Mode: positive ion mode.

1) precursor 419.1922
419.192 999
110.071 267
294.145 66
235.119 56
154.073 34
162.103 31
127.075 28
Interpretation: No confident match or formula. Retention time: 181 s.

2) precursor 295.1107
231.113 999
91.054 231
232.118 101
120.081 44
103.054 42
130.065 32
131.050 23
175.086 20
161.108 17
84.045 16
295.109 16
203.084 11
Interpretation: Likely formula C14H18N2O3S ([M+H]+, ion C14H19N2O3S+). Retention time: 189 s.
Assigned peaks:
  295.109 = precursor
  231.113 = C13H15N2O2+ (loss of CH4OS)
  120.081 = C8H10N+
  103.054 = C8H7+
  91.054 = C7H7+

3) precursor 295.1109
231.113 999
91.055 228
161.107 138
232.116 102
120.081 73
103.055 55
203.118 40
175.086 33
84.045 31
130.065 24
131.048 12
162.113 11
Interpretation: Likely formula C14H18N2O3S ([M+H]+, ion C14H19N2O3S+). Retention time: 189 s.
Assigned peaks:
  231.113 = C13H15N2O2+ (loss of CH4OS)
  203.118 = C12H15N2O+ (loss of C2H4O2S)
  161.107 = C10H13N2+
  120.081 = C8H10N+
  103.055 = C8H7+
  91.055 = C7H7+

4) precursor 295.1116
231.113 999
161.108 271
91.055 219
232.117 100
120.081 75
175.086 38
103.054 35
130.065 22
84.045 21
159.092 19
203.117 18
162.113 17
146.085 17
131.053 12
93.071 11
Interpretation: Likely formula C14H18N2O3S ([M+H]+, ion C14H19N2O3S+). Retention time: 190 s.
Assigned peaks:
  231.113 = C13H15N2O2+ (loss of CH4OS)
  161.108 = C10H13N2+
  120.081 = C8H10N+
  91.055 = C7H7+

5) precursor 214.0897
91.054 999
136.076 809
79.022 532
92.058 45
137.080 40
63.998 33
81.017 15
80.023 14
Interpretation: Best ion formula, uncertain: C10H16NO2S+. Class: Benzene and substituted derivatives. Retention time: 197 s.
Assigned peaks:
  136.076 = C8H10NO+ (loss of C2H6OS)
  91.054 = C7H7+
  79.022 = C2H7OS+

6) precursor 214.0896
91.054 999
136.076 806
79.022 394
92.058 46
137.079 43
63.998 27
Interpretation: Best ion formula, uncertain: C10H16NO2S+. Class: Benzene and substituted derivatives. Retention time: 198 s.
Assigned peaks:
  136.076 = C8H10NO+ (loss of C2H6OS)
  91.054 = C7H7+
  79.022 = C2H7OS+

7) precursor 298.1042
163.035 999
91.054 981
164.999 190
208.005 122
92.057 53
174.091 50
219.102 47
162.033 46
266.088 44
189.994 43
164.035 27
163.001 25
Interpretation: No confident match or formula. Retention time: 201 s.

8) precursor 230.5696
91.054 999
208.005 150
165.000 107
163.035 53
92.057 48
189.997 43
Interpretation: Not annotated. Retention time: 201 s.

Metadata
Organism or sample type: Streptomyces sp. BRA-346
Mass spectrometer: ESI-qQTOF Impact II
Preparation in this study: Cultures 7 days at 28 C, ethyl acetate extraction; 2 ul injected on BEH C18 column, water/acetonitrile gradient with formic acid; Bruker Impact II QqTOF, positive mode, data-dependent MS/MS.
Run details: method: positive mode UPLC-MS/MS; medium: TSBY; extract: ethyl acetate crude extract
Dataset: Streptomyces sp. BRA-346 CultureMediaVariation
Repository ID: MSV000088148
